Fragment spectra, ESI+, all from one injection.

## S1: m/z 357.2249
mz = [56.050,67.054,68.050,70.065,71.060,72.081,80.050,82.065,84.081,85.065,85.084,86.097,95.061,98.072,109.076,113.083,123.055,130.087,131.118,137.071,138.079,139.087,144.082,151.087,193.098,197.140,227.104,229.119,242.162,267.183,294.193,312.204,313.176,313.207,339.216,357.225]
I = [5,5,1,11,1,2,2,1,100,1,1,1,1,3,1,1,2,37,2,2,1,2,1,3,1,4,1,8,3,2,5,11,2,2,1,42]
Precursor ion composition C15H29N6O4+; no structure assigned. Observed at 1249 s. CE 53.
Fragment ions: m/z 357.225 C15H29N6O4+ precursor | m/z 312.204 C14H26N5O3+ (loss of CH3NO) | m/z 294.193 C14H24N5O2+ (loss of CH5NO2) | m/z 229.119 C10H17N2O4+ (loss of C5H12N4) | m/z 130.087 C6H12NO2+ | m/z 84.081 C5H10N+ | m/z 70.065 C4H8N+ | m/z 67.054 C5H7+ | m/z 56.050 C3H6N+

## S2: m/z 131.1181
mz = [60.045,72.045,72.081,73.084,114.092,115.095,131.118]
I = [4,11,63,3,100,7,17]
Level 2: N-acetylputrescine | C6H14N2O | [M+H]+ | C(C)(=O)NCCCCN A positional isomer or stereoisomer could give the same spectrum. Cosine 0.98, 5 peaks. Observed at 1250 s. CE 53.
Fragment ions: m/z 131.118 C6H15N2O+ precursor | m/z 114.092 C6H12NO+ (loss of NH3) | m/z 72.081 C4H10N+ from *CCCCN | m/z 72.045 C3H6NO+ (loss of C3H9N) | m/z 60.045 C2H6NO+ (loss of C4H9N)

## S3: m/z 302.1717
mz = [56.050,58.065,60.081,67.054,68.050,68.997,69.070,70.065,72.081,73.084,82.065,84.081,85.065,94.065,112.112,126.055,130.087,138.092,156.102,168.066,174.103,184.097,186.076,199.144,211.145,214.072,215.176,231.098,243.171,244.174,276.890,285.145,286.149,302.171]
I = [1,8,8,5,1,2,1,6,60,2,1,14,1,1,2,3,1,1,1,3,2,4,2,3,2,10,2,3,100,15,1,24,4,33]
Composition C13H24N3O5+; not identified further. (p = 0.99). Observed at 1236 s. CE 53.
Fragment ions: m/z 302.171 C13H24N3O5+ precursor | m/z 285.145 C13H21N2O5+ (loss of NH3) | m/z 243.171 C12H23N2O3+ (loss of CHNO2) | m/z 214.072 C9H12NO5+ (loss of C4H12N2) | m/z 184.097 C9H14NO3+ (loss of C4H10N2O2) | m/z 84.081 C5H10N+ | m/z 72.081 C4H10N+ | m/z 70.065 C4H8N+ | m/z 67.054 C5H7+ | m/z 60.081 C3H10N+ | m/z 58.065 C3H8N+

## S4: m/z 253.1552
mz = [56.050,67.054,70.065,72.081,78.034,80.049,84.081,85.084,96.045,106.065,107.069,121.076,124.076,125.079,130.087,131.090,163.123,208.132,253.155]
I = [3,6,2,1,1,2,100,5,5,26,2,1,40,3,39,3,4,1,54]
Best ion formula, uncertain: C13H21N2O3+. Class: Carboxylic acids and derivatives. (p = 0.73). Observed at 1229 s. CE 53.
Fragment ions: m/z 253.155 C13H21N2O3+ precursor | m/z 130.087 C6H12NO2+ (loss of C7H9NO) | m/z 124.076 C7H10NO+ (loss of C6H11NO2) | m/z 106.065 C7H8N+ (loss of C6H13NO3) | m/z 96.045 C5H6NO+ (loss of C8H15NO2) | m/z 84.081 C5H10N+ (loss of C8H11NO3) | m/z 67.054 C5H7+ (loss of C8H14N2O3)

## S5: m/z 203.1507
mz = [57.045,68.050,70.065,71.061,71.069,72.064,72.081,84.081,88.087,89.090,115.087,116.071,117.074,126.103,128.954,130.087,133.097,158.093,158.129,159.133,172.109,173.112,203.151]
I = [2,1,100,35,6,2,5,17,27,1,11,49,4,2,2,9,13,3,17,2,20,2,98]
C8H18N4O2, seen as [M+H]+. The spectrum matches Symmetric dimethylarginine, CN=C(NC)NCCCC(N)C(=O)O (MSI level 2). The spectrum does not separate it from N,N-dimethylarginine (CN(C)C(=N)NCCCC(N)C(=O)O). Compound class: Carboxylic acids and derivatives. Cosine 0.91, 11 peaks. Observed at 1247 s. CE 53.
Fragment ions: m/z 203.151 C8H19N4O2+ precursor | m/z 172.109 C7H14N3O2+ (loss of CH5N) | m/z 158.129 C7H16N3O+ (loss of CH3NO) | m/z 133.097 C5H13N2O2+ (loss of C3H6N2) | m/z 126.103 C6H12N3+ (loss of C2H7NO2) | m/z 116.071 C5H10NO2+ (loss of C3H9N3) | m/z 115.087 C5H11N2O+ (loss of C3H8N2O) | m/z 88.087 C3H10N3+ (loss of C5H9NO2) | m/z 72.081 C4H10N+ (loss of C4H9N3O2) | m/z 71.061 C3H7N2+ (loss of C5H12N2O2) | m/z 70.065 C4H8N+ (loss of C4H11N3O2) | m/z 57.045 C2H5N2+ (loss of C6H14N2O2)

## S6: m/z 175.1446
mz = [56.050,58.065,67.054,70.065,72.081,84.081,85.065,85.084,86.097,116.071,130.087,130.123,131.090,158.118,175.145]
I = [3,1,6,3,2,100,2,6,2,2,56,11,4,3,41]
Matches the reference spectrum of N6,N6-Dimethyllysine. Formula C8H18N2O2, ion [M+H]+, structure C(=O)(O)C(N)CCCCN(C)C. Class: Carboxylic acids and derivatives. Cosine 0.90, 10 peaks. Observed at 1239 s. CE 53.
Fragment ions: m/z 175.145 C8H19N2O2+ precursor | m/z 158.118 C8H16NO2+ (loss of NH3) | m/z 130.123 C7H16NO+ (loss of CH3NO) | m/z 130.087 C6H12NO2+ (loss of C2H7N) | m/z 86.097 C5H12N+ from *CCCN(C)C | m/z 85.065 C5H9O+ (loss of C3H10N2O) | m/z 84.081 C5H10N+ (loss of C3H9NO2) | m/z 58.065 C3H8N+ dimethyliminium | m/z 56.050 C3H6N+ (loss of C5H13NO2)

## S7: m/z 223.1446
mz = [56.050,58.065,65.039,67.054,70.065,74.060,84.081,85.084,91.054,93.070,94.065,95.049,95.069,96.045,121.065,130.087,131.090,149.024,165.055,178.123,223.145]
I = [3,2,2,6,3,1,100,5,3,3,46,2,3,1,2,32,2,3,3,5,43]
Composition C12H19N2O2+; not identified further. Class: Carboxylic acids and derivatives. (p = 1.00). Observed at 1248 s. CE 53.
Fragment ions: m/z 223.145 C12H19N2O2+ precursor | m/z 178.123 C11H16NO+ (loss of CH3NO) | m/z 130.087 C6H12NO2+ (loss of C6H7N) | m/z 94.065 C6H8N+ (loss of C6H11NO2) | m/z 84.081 C5H10N+ (loss of C7H9NO2) | m/z 67.054 C5H7+ (loss of C7H12N2O2)

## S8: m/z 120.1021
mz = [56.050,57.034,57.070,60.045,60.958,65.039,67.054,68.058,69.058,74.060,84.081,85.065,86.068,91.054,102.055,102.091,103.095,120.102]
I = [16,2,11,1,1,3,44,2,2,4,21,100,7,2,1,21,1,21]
Likely formula C5H13NO2 ([M+H]+, ion C5H14NO2+). Class: Organooxygen compounds. (p = 0.95). Observed at 1243 s. CE 53.
Fragment ions: m/z 120.102 C5H14NO2+ precursor | m/z 102.091 C5H12NO+ (loss of H2O) | m/z 85.065 C5H9O+ (loss of H2O + NH3) | m/z 84.081 C5H10N+ (loss of 2 H2O) | m/z 74.060 C3H8NO+ (loss of C2H6O) | m/z 67.054 C5H7+ (loss of 2 H2O + NH3) | m/z 57.070 C4H9+ (loss of CH5NO2) | m/z 56.050 C3H6N+ (loss of C2H8O2)
Candidates for C5H13NO2 [M+H]+, with the chance of each: 3-aminopentane-1,5-diol, NC(CCO)CCO (0.07) | 3-aminopentane-1,4-diol, CC(O)C(N)CCO (0.07) | none of these (0.86)

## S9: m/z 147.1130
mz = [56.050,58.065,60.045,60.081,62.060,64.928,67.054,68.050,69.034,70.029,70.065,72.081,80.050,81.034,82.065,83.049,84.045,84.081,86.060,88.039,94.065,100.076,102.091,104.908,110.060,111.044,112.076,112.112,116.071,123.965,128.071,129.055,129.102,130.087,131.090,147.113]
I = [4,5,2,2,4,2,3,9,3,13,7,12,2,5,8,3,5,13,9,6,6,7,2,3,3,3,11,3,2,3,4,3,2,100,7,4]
Composition C6H15N2O2+; not identified further. (p = 1.00). Observed at 1251 s. CE 53.
Fragment ions: m/z 147.113 C6H15N2O2+ precursor | m/z 130.087 C6H12NO2+ (loss of NH3) | m/z 112.076 C6H10NO+ (loss of H2O + NH3) | m/z 100.076 C5H10NO+ (loss of CH5NO) | m/z 94.065 C6H8N+ (loss of 2 H2O + NH3) | m/z 88.039 C3H6NO2+ (loss of C3H9N) | m/z 86.060 C4H8NO+ (loss of C2H7NO) | m/z 84.081 C5H10N+ (loss of CH5NO2) | m/z 84.045 C4H6NO+ (loss of C2H9NO) | m/z 82.065 C5H8N+ (loss of CH7NO2) | m/z 72.081 C4H10N+ (loss of C2H5NO2) | m/z 70.065 C4H8N+ (loss of C2H7NO2) | m/z 70.029 C3H4NO+ (loss of C3H11NO) | m/z 68.050 C4H6N+ (loss of C2H9NO2) | m/z 62.060 C2H8NO+ (loss of C4H7NO) | m/z 58.065 C3H8N+ (loss of C3H7NO2)

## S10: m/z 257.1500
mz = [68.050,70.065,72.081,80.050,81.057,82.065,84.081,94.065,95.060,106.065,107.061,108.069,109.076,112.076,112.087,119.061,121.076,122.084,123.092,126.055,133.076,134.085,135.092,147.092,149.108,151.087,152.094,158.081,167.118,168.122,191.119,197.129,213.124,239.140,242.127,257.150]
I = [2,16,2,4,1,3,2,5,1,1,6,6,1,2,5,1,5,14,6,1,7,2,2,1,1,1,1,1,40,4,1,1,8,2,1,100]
Composition C12H21N2O4+; not identified further. Another ion of the same compound would help confirm this. (p = 0.92). Observed at 1244 s. CE 53.
Fragment ions: m/z 257.150 C12H21N2O4+ precursor | m/z 239.140 C12H19N2O3+ (loss of H2O) | m/z 213.124 C10H17N2O3+ (loss of C2H4O) | m/z 167.118 C9H15N2O+ (loss of C3H6O3) | m/z 135.092 C8H11N2+ (loss of C4H10O4) | m/z 133.076 C8H9N2+ (loss of C4H12O4) | m/z 123.092 C7H11N2+ (loss of C5H10O4) | m/z 122.084 C7H10N2+• | m/z 121.076 C7H9N2+ (loss of C5H12O4) | m/z 108.069 C6H8N2+• | m/z 107.061 C6H7N2+ (loss of C6H14O4) | m/z 94.065 C6H8N+ (loss of C6H13NO4) | m/z 84.081 C5H10N+ (loss of C7H11NO4) | m/z 82.065 C5H8N+ (loss of C7H13NO4) | m/z 80.050 C5H6N+ (loss of C7H15NO4) | m/z 72.081 C4H10N+ (loss of C8H11NO4) | m/z 70.065 C4H8N+ (loss of C8H13NO4) | m/z 68.050 C4H6N+ (loss of C8H15NO4)

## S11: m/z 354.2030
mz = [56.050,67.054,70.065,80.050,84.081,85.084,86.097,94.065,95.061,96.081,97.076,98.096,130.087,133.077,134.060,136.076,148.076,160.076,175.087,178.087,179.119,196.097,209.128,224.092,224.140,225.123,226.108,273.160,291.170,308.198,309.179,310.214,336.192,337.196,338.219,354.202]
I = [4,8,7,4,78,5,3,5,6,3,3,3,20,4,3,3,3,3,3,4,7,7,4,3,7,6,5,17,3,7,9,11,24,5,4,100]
Best ion formula, uncertain: C17H28N3O5+. (p = 0.86). Observed at 1248 s. CE 53.
Fragment ions: m/z 354.202 C17H28N3O5+ precursor | m/z 336.192 C17H26N3O4+ (loss of H2O) | m/z 310.214 C16H28N3O3+ (loss of CO2) | m/z 308.198 C16H26N3O3+ (loss of CH2O2) | m/z 273.160 C16H21N2O2+ (loss of CH7NO3) | m/z 226.108 C11H16NO4+ (loss of C6H12N2O) | m/z 225.123 C11H17N2O3+ (loss of C6H11NO2) | m/z 224.140 C11H18N3O2+ (loss of C6H10O3) | m/z 224.092 C11H14NO4+ (loss of C6H14N2O) | m/z 209.128 C11H17N2O2+ (loss of C6H11NO3) | m/z 196.097 C10H14NO3+ (loss of C7H14N2O2) | m/z 179.119 C10H15N2O+ (loss of C7H13NO4) | m/z 178.087 C10H12NO2+ (loss of C7H16N2O3) | m/z 148.076 C9H10NO+ | m/z 134.060 C8H8NO+ | m/z 133.077 C8H9N2+ | m/z 130.087 C6H12NO2+ | m/z 98.096 C6H12N+ | m/z 95.061 C5H7N2+ | m/z 94.065 C6H8N+ | m/z 84.081 C5H10N+ | m/z 80.050 C5H6N+ | m/z 70.065 C4H8N+ | m/z 67.054 C5H7+ | m/z 56.050 C3H6N+

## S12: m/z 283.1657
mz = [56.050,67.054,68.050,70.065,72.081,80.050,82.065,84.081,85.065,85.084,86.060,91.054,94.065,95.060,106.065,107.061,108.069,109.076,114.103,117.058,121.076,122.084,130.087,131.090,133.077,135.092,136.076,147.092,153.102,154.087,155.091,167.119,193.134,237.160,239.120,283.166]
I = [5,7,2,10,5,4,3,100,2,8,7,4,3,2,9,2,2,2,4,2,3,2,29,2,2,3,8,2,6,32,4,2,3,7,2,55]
Composition C14H23N2O4+; not identified further. Class: Carboxylic acids and derivatives. (p = 0.90). Observed at 1240 s. CE 53.
Fragment ions: m/z 283.166 C14H23N2O4+ precursor | m/z 237.160 C13H21N2O2+ (loss of CH2O2) | m/z 154.087 C8H12NO2+ (loss of C6H11NO2) | m/z 153.102 C8H13N2O+ (loss of C6H10O3) | m/z 136.076 C8H10NO+ (loss of C6H13NO3) | m/z 130.087 C6H12NO2+ (loss of C8H11NO2) | m/z 106.065 C7H8N+ (loss of C7H15NO4) | m/z 86.060 C4H8NO+ (loss of C10H15NO3) | m/z 84.081 C5H10N+ (loss of C9H13NO4) | m/z 80.050 C5H6N+ | m/z 72.081 C4H10N+ | m/z 70.065 C4H8N+ | m/z 67.054 C5H7+ | m/z 56.050 C3H6N+

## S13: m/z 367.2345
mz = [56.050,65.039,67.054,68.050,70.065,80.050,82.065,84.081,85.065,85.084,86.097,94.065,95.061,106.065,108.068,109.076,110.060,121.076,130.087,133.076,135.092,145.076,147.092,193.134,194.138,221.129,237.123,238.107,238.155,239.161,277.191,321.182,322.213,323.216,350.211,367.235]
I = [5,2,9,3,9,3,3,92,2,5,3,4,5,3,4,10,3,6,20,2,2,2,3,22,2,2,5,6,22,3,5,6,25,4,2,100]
Best ion formula, uncertain: C18H31N4O4+. (p = 0.59). Observed at 1237 s. CE 53.
Fragment ions: m/z 367.235 C18H31N4O4+ precursor | m/z 322.213 C17H28N3O3+ (loss of CH3NO) | m/z 321.182 C17H25N2O4+ (loss of CH6N2) | m/z 277.191 C16H25N2O2+ (loss of C2H6N2O2) | m/z 238.155 C12H20N3O2+ (loss of C6H11NO2) | m/z 238.107 C12H16NO4+ (loss of C6H15N3) | m/z 237.123 C12H17N2O3+ (loss of C6H14N2O) | m/z 193.134 C11H17N2O+ (loss of C7H14N2O3) | m/z 130.087 C6H12NO2+ | m/z 121.076 C7H9N2+ | m/z 109.076 C6H9N2+ | m/z 95.061 C5H7N2+ | m/z 94.065 C6H8N+ | m/z 84.081 C5H10N+ | m/z 70.065 C4H8N+ | m/z 67.054 C5H7+ | m/z 56.050 C3H6N+

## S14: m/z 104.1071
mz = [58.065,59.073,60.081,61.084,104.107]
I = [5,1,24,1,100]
Best structure, with high confidence: Choline, C[N+](C)(C)CCO (C5H14NO, [M]+). (p = 0.93). Observed at 1235 s. CE 53.
Fragment ions: m/z 104.107 C5H14NO+ precursor | m/z 60.081 C3H10N+ protonated trimethylamine | m/z 58.065 C3H8N+ dimethyliminium
Candidates for C5H14NO [M]+, with the chance of each: Choline, C[N+](C)(C)CCO (0.93) | none of these (0.07)

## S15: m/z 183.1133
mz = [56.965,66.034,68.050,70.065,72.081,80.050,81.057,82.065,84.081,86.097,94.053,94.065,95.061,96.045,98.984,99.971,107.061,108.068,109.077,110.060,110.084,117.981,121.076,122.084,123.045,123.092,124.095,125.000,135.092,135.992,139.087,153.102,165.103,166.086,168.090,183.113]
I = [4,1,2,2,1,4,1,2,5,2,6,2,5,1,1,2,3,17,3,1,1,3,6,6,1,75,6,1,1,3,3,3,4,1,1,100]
Best ion formula, uncertain: C9H15N2O2+. (p = 0.78). Observed at 1247 s. CE 53.
Fragment ions: m/z 183.113 C9H15N2O2+ precursor | m/z 165.103 C9H13N2O+ (loss of H2O) | m/z 139.087 C7H11N2O+ (loss of C2H4O) | m/z 123.092 C7H11N2+ (loss of C2H4O2) | m/z 121.076 C7H9N2+ (loss of C2H6O2) | m/z 108.068 C6H8N2+• | m/z 107.061 C6H7N2+ (loss of C3H8O2) | m/z 95.061 C5H7N2+ (loss of C4H8O2) | m/z 84.081 C5H10N+ (loss of C4H5NO2) | m/z 80.050 C5H6N+ (loss of C4H9NO2)

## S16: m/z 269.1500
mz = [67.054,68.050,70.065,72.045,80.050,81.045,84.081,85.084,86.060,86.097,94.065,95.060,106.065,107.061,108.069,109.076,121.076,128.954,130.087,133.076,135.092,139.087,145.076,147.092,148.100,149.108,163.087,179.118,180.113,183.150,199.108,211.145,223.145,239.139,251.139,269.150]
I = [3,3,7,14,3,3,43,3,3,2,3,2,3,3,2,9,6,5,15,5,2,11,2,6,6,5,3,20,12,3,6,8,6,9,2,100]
Composition C13H21N2O4+; not identified further. Class: Carboxylic acids and derivatives. (p = 0.98). Observed at 1252 s. CE 53.
Fragment ions: m/z 269.150 C13H21N2O4+ precursor | m/z 251.139 C13H19N2O3+ (loss of H2O) | m/z 239.139 C12H19N2O3+ (loss of CH2O) | m/z 223.145 C12H19N2O2+ (loss of CH2O2) | m/z 211.145 C11H19N2O2+ (loss of C2H2O2) | m/z 199.108 C9H15N2O3+ (loss of C4H6O) | m/z 183.150 C10H19N2O+ (loss of C3H2O3) | m/z 179.118 C10H15N2O+ (loss of C3H6O3) | m/z 163.087 C9H11N2O+ (loss of C4H10O3) | m/z 149.108 C9H13N2+ (loss of C4H8O4) | m/z 148.100 C9H12N2+• | m/z 147.092 C9H11N2+ (loss of C4H10O4) | m/z 145.076 C9H9N2+ (loss of C4H12O4) | m/z 139.087 C7H11N2O+ (loss of C6H10O3) | m/z 135.092 C8H11N2+ (loss of C5H10O4) | m/z 133.076 C8H9N2+ (loss of C5H12O4) | m/z 130.087 C6H12NO2+ (loss of C7H9NO2) | m/z 121.076 C7H9N2+ (loss of C6H12O4) | m/z 109.076 C6H9N2+ (loss of C7H12O4) | m/z 107.061 C6H7N2+ (loss of C7H14O4) | m/z 106.065 C7H8N+ (loss of C6H13NO4) | m/z 95.060 C5H7N2+ (loss of C8H14O4) | m/z 94.065 C6H8N+ (loss of C7H13NO4) | m/z 86.097 C5H12N+ (loss of C8H9NO4) | m/z 86.060 C4H8NO+ (loss of C9H13NO3) | m/z 84.081 C5H10N+ (loss of C8H11NO4) | m/z 81.045 C4H5N2+ (loss of C9H16O4) | m/z 80.050 C5H6N+ (loss of C8H15NO4) | m/z 72.045 C3H6NO+ (loss of C10H15NO3) | m/z 70.065 C4H8N+ (loss of C9H13NO4) | m/z 68.050 C4H6N+ | m/z 67.054 C5H7+

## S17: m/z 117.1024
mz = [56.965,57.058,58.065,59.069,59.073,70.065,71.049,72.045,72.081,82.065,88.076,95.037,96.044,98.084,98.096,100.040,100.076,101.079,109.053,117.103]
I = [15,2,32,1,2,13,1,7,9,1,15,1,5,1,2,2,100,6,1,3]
Composition C5H13N2O+; not identified further. (p = 1.00). Observed at 1251 s. CE 53.
Fragment ions: m/z 117.103 C5H13N2O+ precursor | m/z 100.076 C5H10NO+ (loss of NH3) | m/z 88.076 C4H10NO+ (loss of CH3N) | m/z 72.081 C4H10N+ (loss of CH3NO) | m/z 72.045 C3H6NO+ (loss of C2H7N) | m/z 70.065 C4H8N+ (loss of CH5NO) | m/z 58.065 C3H8N+ (loss of C2H5NO)
Candidates for C5H12N2O [M+H]+, with the chance of each: N-monoacetylalkane-alpha,omega-diamine, CC(=O)NCCCN (0.10) | none of these (0.90)

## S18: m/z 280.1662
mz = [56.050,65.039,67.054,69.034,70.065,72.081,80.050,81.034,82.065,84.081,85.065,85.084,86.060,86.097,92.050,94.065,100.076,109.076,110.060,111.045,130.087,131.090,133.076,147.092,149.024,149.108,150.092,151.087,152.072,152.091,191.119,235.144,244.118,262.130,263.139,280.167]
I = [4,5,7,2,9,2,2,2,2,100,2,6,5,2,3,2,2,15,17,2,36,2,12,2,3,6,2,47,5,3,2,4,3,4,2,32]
Composition C14H22N3O3+; not identified further. Another ion of the same compound would help confirm this. (p = 0.97). Observed at 1226 s. CE 53.
Fragment ions: m/z 280.167 C14H22N3O3+ precursor | m/z 235.144 C13H19N2O2+ (loss of CH3NO) | m/z 152.072 C8H10NO2+ (loss of C6H12N2O) | m/z 151.087 C8H11N2O+ (loss of C6H11NO2) | m/z 149.108 C9H13N2+ (loss of C5H9NO3) | m/z 133.076 C8H9N2+ (loss of C6H13NO3) | m/z 130.087 C6H12NO2+ (loss of C8H10N2O) | m/z 110.060 C6H8NO+ (loss of C8H14N2O2) | m/z 109.076 C6H9N2+ (loss of C8H13NO3) | m/z 86.060 C4H8NO+ (loss of C10H14N2O2) | m/z 84.081 C5H10N+ (loss of C9H12N2O3) | m/z 70.065 C4H8N+ | m/z 67.054 C5H7+ | m/z 65.039 C5H5+ | m/z 56.050 C3H6N+

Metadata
Study organism: Mus musculus
Instrument: Thermo Q Exactive Orbitrap
Run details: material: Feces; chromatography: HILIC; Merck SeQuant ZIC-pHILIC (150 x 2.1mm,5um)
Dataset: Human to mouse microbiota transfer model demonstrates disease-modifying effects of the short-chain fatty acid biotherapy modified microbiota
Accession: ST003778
